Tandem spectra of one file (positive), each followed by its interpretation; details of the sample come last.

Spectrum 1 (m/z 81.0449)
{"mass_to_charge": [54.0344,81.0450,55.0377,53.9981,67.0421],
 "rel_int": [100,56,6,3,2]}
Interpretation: Ion formula C4H5N2+; adduct and structure open. Possibly formed in the source. RT = 570 s.
Peak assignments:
- 54.0344 C3H4N+
- 81.0450 C4H5N2+ precursor

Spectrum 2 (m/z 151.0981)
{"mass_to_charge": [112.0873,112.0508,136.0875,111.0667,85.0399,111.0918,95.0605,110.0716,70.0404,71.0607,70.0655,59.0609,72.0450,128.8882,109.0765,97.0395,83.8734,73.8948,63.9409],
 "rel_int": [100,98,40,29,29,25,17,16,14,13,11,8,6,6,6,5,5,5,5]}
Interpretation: Ion formula C7H11N4+; adduct and structure open. RT = 581 s.
Peak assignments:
- 59.0609 C2H7N2+
- 70.0655 C4H8N+
- 71.0607 C3H7N2+
- 95.0605 C5H7N2+
- 109.0765 C6H9N2+
- 110.0716 C5H8N3+
- 111.0667 C4H7N4+
- 111.0918 C6H11N2+
- 112.0873 C5H10N3+

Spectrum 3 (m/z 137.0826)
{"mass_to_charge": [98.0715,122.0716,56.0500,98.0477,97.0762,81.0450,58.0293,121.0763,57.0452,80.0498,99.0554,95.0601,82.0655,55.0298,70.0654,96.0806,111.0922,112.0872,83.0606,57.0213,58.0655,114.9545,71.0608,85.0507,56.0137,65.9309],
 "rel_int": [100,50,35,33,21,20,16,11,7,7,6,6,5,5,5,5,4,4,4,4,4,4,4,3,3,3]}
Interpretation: Ion formula C6H9N4+; adduct and structure open. RT = 558 s.
Peak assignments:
- 55.0298 C2H3N2+
- 56.0500 C3H6N+
- 57.0452 C2H5N2+
- 70.0654 C4H8N+
- 80.0498 C5H6N+
- 81.0450 C4H5N2+
- 82.0655 C5H8N+
- 83.0606 C4H7N2+
- 95.0601 C5H7N2+
- 97.0762 C5H9N2+
- 98.0715 C4H8N3+

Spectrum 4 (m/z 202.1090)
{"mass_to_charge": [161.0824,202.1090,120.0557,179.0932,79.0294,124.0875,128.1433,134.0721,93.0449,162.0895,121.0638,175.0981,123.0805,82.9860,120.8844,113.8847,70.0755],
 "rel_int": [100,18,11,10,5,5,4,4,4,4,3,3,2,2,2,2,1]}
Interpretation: Ion formula C10H12N5+; adduct and structure open. RT = 569 s.
Peak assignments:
- 79.0294 C4H3N2+
- 120.0557 C6H6N3+
- 124.0875 C6H10N3+
- 161.0824 C8H9N4+
- 202.1090 C10H12N5+ precursor

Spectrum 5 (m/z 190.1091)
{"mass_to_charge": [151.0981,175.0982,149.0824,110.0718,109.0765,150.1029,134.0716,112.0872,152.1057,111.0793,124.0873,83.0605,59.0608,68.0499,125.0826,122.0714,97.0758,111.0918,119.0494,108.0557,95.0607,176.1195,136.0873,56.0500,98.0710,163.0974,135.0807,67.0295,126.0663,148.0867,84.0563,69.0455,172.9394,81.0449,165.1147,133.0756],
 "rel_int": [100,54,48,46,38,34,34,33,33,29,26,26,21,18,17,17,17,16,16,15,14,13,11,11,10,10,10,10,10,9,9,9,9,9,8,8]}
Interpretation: Ion formula probably C9H12N5+. RT = 603 s.
Peak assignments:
- 56.0500 C3H6N+
- 59.0608 C2H7N2+
- 67.0295 C3H3N2+
- 68.0499 C4H6N+
- 69.0455 C3H5N2+
- 81.0449 C4H5N2+
- 83.0605 C4H7N2+
- 84.0563 C3H6N3+
- 95.0607 C5H7N2+
- 97.0758 C5H9N2+
- 98.0710 C4H8N3+
- 108.0557 C5H6N3+
- 109.0765 C6H9N2+
- 110.0718 C5H8N3+
- 112.0872 C5H10N3+
- 122.0714 C6H8N3+
- 124.0873 C6H10N3+
- 125.0826 C5H9N4+
- 133.0756 C8H9N2+
- 134.0716 C7H8N3+
- 136.0873 C7H10N3+
- 148.0867 C8H10N3+
- 149.0824 C7H9N4+
- 150.1029 C8H12N3+
- 151.0981 C7H11N4+
- 163.0974 C8H11N4+

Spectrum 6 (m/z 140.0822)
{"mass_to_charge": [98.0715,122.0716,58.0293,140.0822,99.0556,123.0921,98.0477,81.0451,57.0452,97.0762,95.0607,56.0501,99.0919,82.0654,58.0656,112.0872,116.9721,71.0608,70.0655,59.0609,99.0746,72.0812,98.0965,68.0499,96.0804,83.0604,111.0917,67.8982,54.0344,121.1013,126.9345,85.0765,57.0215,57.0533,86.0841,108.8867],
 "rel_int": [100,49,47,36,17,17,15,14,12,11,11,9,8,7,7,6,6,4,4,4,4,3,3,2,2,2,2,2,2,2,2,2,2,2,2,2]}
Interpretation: Ion formula C6H10N3O+; adduct and structure open. RT = 583 s.
Peak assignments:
- 56.0501 C3H6N+
- 57.0452 C2H5N2+
- 58.0293 C2H4NO+
- 58.0656 C3H8N+
- 71.0608 C3H7N2+
- 81.0451 C4H5N2+
- 82.0654 C5H8N+
- 95.0607 C5H7N2+
- 97.0762 C5H9N2+
- 98.0715 C4H8N3+
- 99.0556 C4H7N2O+
- 112.0872 C5H10N3+
- 122.0716 C6H8N3+
- 140.0822 C6H10N3O+ precursor

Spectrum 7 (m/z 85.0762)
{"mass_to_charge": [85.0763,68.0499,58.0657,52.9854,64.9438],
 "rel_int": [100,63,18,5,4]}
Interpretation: Ion C4H9N2+, likely [M+H]+ of C4H8N2; structure open. RT = 556 s.
Peak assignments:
- 58.0657 C3H8N+
- 68.0499 C4H6N+
- 85.0763 C4H9N2+ precursor

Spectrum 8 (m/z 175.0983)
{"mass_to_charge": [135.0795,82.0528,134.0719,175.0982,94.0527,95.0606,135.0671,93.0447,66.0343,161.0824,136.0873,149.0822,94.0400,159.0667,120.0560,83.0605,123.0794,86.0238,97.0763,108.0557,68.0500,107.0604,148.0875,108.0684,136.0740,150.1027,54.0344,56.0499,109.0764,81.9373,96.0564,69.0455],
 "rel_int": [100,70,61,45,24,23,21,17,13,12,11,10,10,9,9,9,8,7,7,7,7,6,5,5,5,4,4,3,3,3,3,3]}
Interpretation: Ion formula C9H11N4+; adduct and structure open. RT = 569 s.
Peak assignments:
- 66.0343 C4H4N+
- 68.0500 C4H6N+
- 83.0605 C4H7N2+
- 93.0447 C5H5N2+
- 94.0400 C4H4N3+
- 94.0527 C5H6N2+•
- 95.0606 C5H7N2+
- 97.0763 C5H9N2+
- 107.0604 C6H7N2+
- 108.0557 C5H6N3+
- 120.0560 C6H6N3+
- 134.0719 C7H8N3+
- 135.0671 C6H7N4+
- 135.0795 C7H9N3+•
- 136.0873 C7H10N3+
- 148.0875 C8H10N3+
- 149.0822 C7H9N4+
- 159.0667 C8H7N4+
- 161.0824 C8H9N4+
- 175.0982 C9H11N4+ precursor

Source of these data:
Sample origin: Homo sapiens
MS platform: Q Exactive
Preparation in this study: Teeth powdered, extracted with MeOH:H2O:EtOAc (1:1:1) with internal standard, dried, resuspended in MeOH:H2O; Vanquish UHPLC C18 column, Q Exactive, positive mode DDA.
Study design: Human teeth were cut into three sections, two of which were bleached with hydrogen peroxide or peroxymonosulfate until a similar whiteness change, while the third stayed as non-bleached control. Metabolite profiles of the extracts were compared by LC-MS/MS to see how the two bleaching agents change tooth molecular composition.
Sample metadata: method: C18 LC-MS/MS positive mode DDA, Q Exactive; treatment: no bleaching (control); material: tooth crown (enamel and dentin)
Title: phase 3 300 human teeth samples
